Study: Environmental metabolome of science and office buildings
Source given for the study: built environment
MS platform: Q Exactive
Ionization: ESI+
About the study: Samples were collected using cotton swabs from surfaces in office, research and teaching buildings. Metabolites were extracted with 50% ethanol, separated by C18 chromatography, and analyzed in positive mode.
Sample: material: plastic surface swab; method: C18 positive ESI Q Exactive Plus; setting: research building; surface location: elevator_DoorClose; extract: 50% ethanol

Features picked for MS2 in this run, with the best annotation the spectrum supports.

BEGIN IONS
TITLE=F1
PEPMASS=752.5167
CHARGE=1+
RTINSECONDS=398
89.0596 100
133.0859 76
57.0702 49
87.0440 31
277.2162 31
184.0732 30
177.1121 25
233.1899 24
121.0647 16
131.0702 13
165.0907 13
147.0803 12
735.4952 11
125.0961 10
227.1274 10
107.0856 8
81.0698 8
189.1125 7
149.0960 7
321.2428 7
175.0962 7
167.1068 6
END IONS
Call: Ion C38H74NO13+, likely [M+NH4]+ of C38H70O13; structure open. Likely class: Benzene and substituted derivatives. Estimated probability 0.94.
Candidates for C38H70O13 [M+NH4]+, with the chance of each: CC(C)(C)CC(C)(C)c1ccc(OCCOCCOCCOCCOCCOCCOCCOCCOCCOCCOCCOCCO)cc1 (48%); CCCCCCCCc1ccc(OCCOCCOCCOCCOCCOCCOCCOCCOCCOCCOCCOCCO)cc1 (9%); something else (43%)
Assigned peaks: 321.2428 C20H33O3+; 277.2162 C18H29O2+; 233.1899 C16H25O+; 227.1274 C12H19O4+; 189.1125 C9H17O4+; 184.0732 C9H12O4+•; 177.1121 C8H17O4+; 175.0962 C8H15O4+; 167.1068 C10H15O2+; 165.0907 C10H13O2+; 149.0960 C10H13O+; 147.0803 C10H11O+; 133.0859 C6H13O3+; 131.0702 C6H11O3+; 125.0961 C8H13O+; 121.0647 C8H9O+; 107.0856 C8H11+; 89.0596 C4H9O2+; 87.0440 C4H7O2+; 81.0698 C6H9+; 57.0702 C4H9+

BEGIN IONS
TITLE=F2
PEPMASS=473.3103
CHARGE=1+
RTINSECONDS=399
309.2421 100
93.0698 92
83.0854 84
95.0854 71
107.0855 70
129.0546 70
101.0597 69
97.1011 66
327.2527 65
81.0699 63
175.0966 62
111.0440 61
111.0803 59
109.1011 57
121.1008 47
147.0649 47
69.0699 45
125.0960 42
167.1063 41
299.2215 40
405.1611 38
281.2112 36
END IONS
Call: The ion is C25H45O8+. Estimated probability 0.98.
Assigned peaks: 327.2527 C19H35O4+; 309.2421 C19H33O3+; 299.2215 C17H31O4+; 281.2112 C17H29O3+; 175.0966 C8H15O4+; 167.1063 C10H15O2+; 147.0649 C6H11O4+; 129.0546 C6H9O3+; 125.0960 C8H13O+; 121.1008 C9H13+; 111.0803 C7H11O+; 111.0440 C6H7O2+; 109.1011 C8H13+; 107.0855 C8H11+; 101.0597 C5H9O2+; 97.1011 C7H13+; 95.0854 C7H11+; 93.0698 C7H9+; 83.0854 C6H11+; 81.0699 C6H9+; 69.0699 C5H9+

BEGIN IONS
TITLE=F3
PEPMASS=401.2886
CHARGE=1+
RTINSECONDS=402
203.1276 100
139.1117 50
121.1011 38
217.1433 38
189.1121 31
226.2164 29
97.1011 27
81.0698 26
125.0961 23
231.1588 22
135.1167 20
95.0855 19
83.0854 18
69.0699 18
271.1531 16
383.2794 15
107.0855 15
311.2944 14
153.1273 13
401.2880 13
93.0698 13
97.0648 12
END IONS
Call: Level 3: related to the [M+H-H2O]+ ion of 16-hydroxypalmitic acid, O=C(O)CCCCCCCCCCCCCCCO, with +C6H10O4 (+146.0579 Da). Ion formula C22H41O6+. The scaffold is a hypothesis.
Assigned peaks: 401.2880 C22H41O6+ precursor; 383.2794 C22H39O5+ (loss of H2O); 271.1531 C14H23O5+; 231.1588 C12H23O4+; 217.1433 C11H21O4+; 203.1276 C10H19O4+; 153.1273 C10H17O+; 139.1117 C9H15O+; 135.1167 C10H15+; 125.0961 C8H13O+; 121.1011 C9H13+; 107.0855 C8H11+; 97.1011 C7H13+; 97.0648 C6H9O+; 95.0855 C7H11+; 93.0698 C7H9+; 83.0854 C6H11+; 81.0698 C6H9+; 69.0699 C5H9+

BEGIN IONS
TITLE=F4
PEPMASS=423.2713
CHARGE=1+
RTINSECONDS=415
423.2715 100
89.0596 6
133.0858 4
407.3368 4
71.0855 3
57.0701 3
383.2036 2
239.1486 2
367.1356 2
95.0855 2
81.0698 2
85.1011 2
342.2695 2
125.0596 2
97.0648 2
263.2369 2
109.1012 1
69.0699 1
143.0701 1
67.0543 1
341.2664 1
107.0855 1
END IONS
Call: Ion C22H40NaO6+, likely [M+Na]+ of C22H40O6; structure open. Estimated probability 0.96.
Assigned peaks: 423.2715 C22H40NaO6+ precursor; 341.2664 C18H38NaO4+ (loss of C4H2O2); 263.2369 C18H31O+; 239.1486 C10H23O6+; 143.0701 C7H11O3+; 125.0596 C7H9O2+; 109.1012 C8H13+; 107.0855 C8H11+; 97.0648 C6H9O+; 95.0855 C7H11+; 85.1011 C6H13+; 81.0698 C6H9+; 71.0855 C5H11+; 69.0699 C5H9+; 67.0543 C5H7+; 57.0701 C4H9+

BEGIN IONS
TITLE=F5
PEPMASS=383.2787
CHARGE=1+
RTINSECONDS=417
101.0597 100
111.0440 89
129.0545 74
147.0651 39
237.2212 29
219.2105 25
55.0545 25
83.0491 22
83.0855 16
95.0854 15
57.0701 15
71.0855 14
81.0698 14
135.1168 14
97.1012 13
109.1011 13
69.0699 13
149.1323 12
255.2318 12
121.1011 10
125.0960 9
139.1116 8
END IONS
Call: The ion is C22H39O5+. Estimated probability 0.99.
Assigned peaks: 255.2318 C16H31O2+; 237.2212 C16H29O+; 219.2105 C16H27+; 149.1323 C11H17+; 147.0651 C6H11O4+; 139.1116 C9H15O+; 135.1168 C10H15+; 129.0545 C6H9O3+; 125.0960 C8H13O+; 121.1011 C9H13+; 111.0440 C6H7O2+; 109.1011 C8H13+; 101.0597 C5H9O2+; 97.1012 C7H13+; 95.0854 C7H11+; 83.0855 C6H11+; 83.0491 C5H7O+; 81.0698 C6H9+; 71.0855 C5H11+; 69.0699 C5H9+; 57.0701 C4H9+; 55.0545 C4H7+

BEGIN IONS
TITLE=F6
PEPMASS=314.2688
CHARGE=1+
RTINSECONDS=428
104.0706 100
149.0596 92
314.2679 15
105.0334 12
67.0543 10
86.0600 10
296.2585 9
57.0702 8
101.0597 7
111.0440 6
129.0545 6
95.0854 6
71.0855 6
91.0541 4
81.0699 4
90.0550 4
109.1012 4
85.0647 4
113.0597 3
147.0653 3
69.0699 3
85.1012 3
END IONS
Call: Ion C18H36NO3+, likely [M+H]+ of C18H35NO3; structure open. Estimated probability 0.84.
Assigned peaks: 314.2679 C18H36NO3+ precursor; 296.2585 C18H34NO2+ (loss of H2O); 129.0545 C6H9O3+; 111.0440 C6H7O2+; 105.0334 C7H5O+; 104.0706 C4H10NO2+; 101.0597 C5H9O2+; 95.0854 C7H11+; 91.0541 C7H7+; 90.0550 C3H8NO2+; 86.0600 C4H8NO+; 81.0699 C6H9+; 71.0855 C5H11+; 67.0543 C5H7+; 57.0702 C4H9+

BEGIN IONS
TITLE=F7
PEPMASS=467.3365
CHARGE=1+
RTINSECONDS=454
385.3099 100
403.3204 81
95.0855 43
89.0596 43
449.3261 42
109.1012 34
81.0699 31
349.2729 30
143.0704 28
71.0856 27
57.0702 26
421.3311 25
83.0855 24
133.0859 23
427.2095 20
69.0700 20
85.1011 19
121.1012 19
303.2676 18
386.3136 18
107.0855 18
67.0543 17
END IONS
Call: Tentative composition C27H47O6+. Estimated probability 0.89.
Assigned peaks: 449.3261 C27H45O5+ (loss of H2O); 421.3311 C26H45O4+ (loss of CH2O2); 403.3204 C26H43O3+ (loss of CH2O2 + H2O); 385.3099 C26H41O2+ (loss of CH6O4); 349.2729 C22H37O3+; 303.2676 C21H35O+; 143.0704 C7H11O3+; 121.1012 C9H13+; 109.1012 C8H13+; 107.0855 C8H11+; 95.0855 C7H11+; 85.1011 C6H13+; 83.0855 C6H11+; 81.0699 C6H9+; 71.0856 C5H11+; 69.0700 C5H9+; 67.0543 C5H7+; 57.0702 C4H9+

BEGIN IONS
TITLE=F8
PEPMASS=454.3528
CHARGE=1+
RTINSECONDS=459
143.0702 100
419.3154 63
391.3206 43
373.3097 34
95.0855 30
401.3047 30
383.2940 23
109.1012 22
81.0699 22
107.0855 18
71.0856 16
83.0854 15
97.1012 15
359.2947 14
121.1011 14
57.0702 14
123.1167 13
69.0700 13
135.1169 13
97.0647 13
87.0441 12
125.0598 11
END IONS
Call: The ion is C26H48NO5+. Estimated probability 0.96.
Assigned peaks: 419.3154 C26H43O4+ (loss of H2O + NH3); 401.3047 C26H41O3+ (loss of 2 H2O + NH3); 391.3206 C25H43O3+ (loss of CH5NO2); 383.2940 C26H39O2+ (loss of H9NO3); 373.3097 C25H41O2+ (loss of CH7NO3); 359.2947 C24H39O2+ (loss of C2H9NO3); 143.0702 C7H11O3+; 135.1169 C10H15+; 125.0598 C7H9O2+; 123.1167 C9H15+; 121.1011 C9H13+; 109.1012 C8H13+; 107.0855 C8H11+; 97.1012 C7H13+; 97.0647 C6H9O+; 95.0855 C7H11+; 87.0441 C4H7O2+; 83.0854 C6H11+; 81.0699 C6H9+; 71.0856 C5H11+; 69.0700 C5H9+; 57.0702 C4H9+

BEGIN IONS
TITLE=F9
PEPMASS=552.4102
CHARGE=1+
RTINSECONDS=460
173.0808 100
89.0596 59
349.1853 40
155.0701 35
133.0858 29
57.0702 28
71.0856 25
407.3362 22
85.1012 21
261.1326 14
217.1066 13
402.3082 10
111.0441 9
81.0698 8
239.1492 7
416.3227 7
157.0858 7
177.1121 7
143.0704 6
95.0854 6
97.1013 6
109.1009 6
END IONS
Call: Ion C28H58NO9+, likely [M+NH4]+ of C28H54O9; structure open. Likely class: Fatty Acyls. Estimated probability 0.99.
Candidates for C28H54O9 [M+NH4]+, with the chance of each: CCCCCCCCCCCCOCCOCCOCCOCCOCCOC(=O)CCCCC(=O)O (49%); something else (51%)
Assigned peaks: 407.3362 C22H47O6+; 261.1326 C12H21O6+; 239.1492 C10H23O6+; 217.1066 C10H17O5+; 177.1121 C8H17O4+; 173.0808 C8H13O4+; 157.0858 C8H13O3+; 155.0701 C8H11O3+; 143.0704 C7H11O3+; 133.0858 C6H13O3+; 111.0441 C6H7O2+; 109.1009 C8H13+; 97.1013 C7H13+; 95.0854 C7H11+; 89.0596 C4H9O2+; 85.1012 C6H13+; 81.0698 C6H9+; 71.0856 C5H11+; 57.0702 C4H9+

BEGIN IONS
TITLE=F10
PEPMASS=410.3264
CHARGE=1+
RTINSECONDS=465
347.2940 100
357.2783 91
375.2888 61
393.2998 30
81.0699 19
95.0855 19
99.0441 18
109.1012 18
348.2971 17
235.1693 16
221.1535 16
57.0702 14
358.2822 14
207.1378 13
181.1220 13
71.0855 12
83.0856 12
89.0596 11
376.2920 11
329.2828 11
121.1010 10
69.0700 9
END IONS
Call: Ion C24H44NO4+, likely [M+NH4]+ of C24H40O4; structure open. Estimated probability 0.99.
Assigned peaks: 393.2998 C24H41O4+ (loss of NH3); 375.2888 C24H39O3+ (loss of H2O + NH3); 357.2783 C24H37O2+ (loss of 2 H2O + NH3); 347.2940 C23H39O2+ (loss of CH5NO2); 329.2828 C23H37O+ (loss of CH7NO3); 235.1693 C15H23O2+; 221.1535 C14H21O2+; 207.1378 C13H19O2+; 181.1220 C11H17O2+; 121.1010 C9H13+; 109.1012 C8H13+; 99.0441 C5H7O2+; 95.0855 C7H11+; 83.0856 C6H11+; 81.0699 C6H9+; 71.0855 C5H11+; 69.0700 C5H9+; 57.0702 C4H9+

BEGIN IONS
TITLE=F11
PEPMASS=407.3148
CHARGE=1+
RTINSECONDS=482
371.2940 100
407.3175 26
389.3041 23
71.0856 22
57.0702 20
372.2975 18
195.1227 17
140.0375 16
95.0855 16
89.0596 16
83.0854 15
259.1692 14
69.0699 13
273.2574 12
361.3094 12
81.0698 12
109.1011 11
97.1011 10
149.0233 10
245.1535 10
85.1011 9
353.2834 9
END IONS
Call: Ion C25H43O4+, likely [M+H]+ of C25H42O4; structure open. Estimated probability 0.75.
Assigned peaks: 407.3175 C25H43O4+ precursor; 389.3041 C25H41O3+ (loss of H2O); 371.2940 C25H39O2+ (loss of 2 H2O); 361.3094 C24H41O2+ (loss of CH2O2); 353.2834 C25H37O+ (loss of 3 H2O); 273.2574 C20H33+; 149.0233 C8H5O3+; 109.1011 C8H13+; 97.1011 C7H13+; 95.0855 C7H11+; 85.1011 C6H13+; 83.0854 C6H11+; 81.0698 C6H9+; 71.0856 C5H11+; 69.0699 C5H9+; 57.0702 C4H9+

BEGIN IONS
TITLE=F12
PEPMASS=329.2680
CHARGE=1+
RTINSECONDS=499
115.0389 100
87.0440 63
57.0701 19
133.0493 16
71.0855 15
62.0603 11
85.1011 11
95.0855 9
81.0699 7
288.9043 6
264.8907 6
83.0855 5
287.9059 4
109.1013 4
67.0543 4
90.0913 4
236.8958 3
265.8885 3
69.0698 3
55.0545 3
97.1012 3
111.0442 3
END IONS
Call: Ion C19H37O4+, likely [M+H]+ of C19H36O4; structure open. Likely class: Fatty Acyls. Estimated probability 0.96.
Assigned peaks: 133.0493 C5H9O4+; 115.0389 C5H7O3+; 95.0855 C7H11+; 87.0440 C4H7O2+; 85.1011 C6H13+; 83.0855 C6H11+; 81.0699 C6H9+; 71.0855 C5H11+; 57.0701 C4H9+

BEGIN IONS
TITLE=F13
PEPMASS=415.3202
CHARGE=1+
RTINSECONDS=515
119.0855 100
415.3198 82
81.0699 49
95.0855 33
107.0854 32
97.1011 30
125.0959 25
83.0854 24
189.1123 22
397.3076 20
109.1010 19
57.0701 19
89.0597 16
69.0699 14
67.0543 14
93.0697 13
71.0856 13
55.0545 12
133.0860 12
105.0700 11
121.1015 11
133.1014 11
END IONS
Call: The ion is C27H43O3+. Estimated probability 1.00.
Assigned peaks: 415.3198 C27H43O3+ precursor; 133.1014 C10H13+; 125.0959 C8H13O+; 121.1015 C9H13+; 119.0855 C9H11+; 109.1010 C8H13+; 107.0854 C8H11+; 105.0700 C8H9+; 97.1011 C7H13+; 95.0855 C7H11+; 93.0697 C7H9+; 83.0854 C6H11+; 81.0699 C6H9+; 71.0856 C5H11+; 69.0699 C5H9+; 67.0543 C5H7+; 57.0701 C4H9+; 55.0545 C4H7+

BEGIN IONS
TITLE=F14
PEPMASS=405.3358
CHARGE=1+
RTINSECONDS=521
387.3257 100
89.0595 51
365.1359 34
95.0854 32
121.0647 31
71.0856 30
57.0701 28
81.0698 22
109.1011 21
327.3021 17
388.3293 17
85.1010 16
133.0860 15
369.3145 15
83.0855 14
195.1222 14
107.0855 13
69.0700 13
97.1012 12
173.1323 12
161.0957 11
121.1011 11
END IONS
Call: The ion is C26H45O3+. Estimated probability 0.94.
Assigned peaks: 387.3257 C26H43O2+ (loss of H2O); 369.3145 C26H41O+ (loss of 2 H2O); 173.1323 C13H17+; 161.0957 C11H13O+; 121.1011 C9H13+; 121.0647 C8H9O+; 109.1011 C8H13+; 107.0855 C8H11+; 97.1012 C7H13+; 95.0854 C7H11+; 85.1010 C6H13+; 83.0855 C6H11+; 81.0698 C6H9+; 71.0856 C5H11+; 69.0700 C5H9+; 57.0701 C4H9+

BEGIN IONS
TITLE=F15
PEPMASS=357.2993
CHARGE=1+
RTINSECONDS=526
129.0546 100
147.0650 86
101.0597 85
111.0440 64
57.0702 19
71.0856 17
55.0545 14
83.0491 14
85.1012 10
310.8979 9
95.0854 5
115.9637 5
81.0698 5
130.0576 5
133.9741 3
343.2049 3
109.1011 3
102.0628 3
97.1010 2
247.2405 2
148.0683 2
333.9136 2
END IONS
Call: Ion C21H41O4+, likely [M+H]+ of C21H40O4; structure open. Likely class: Fatty Acyls. Estimated probability 0.99.
Assigned peaks: 147.0650 C6H11O4+; 129.0546 C6H9O3+; 111.0440 C6H7O2+; 101.0597 C5H9O2+; 95.0854 C7H11+; 85.1012 C6H13+; 83.0491 C5H7O+; 81.0698 C6H9+; 71.0856 C5H11+; 57.0702 C4H9+; 55.0545 C4H7+

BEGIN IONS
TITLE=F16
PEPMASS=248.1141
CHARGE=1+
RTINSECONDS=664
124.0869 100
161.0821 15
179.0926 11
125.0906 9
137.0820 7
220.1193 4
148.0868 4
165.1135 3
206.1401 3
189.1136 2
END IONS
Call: Tentative composition C11H14N5O2+. Estimated probability 0.61.
Assigned peaks: 220.1193 C10H14N5O+ (loss of CO); 179.0926 C8H11N4O+ (loss of C3H3NO); 161.0821 C8H9N4+ (loss of C3H5NO2); 137.0820 C6H9N4+; 124.0869 C6H10N3+
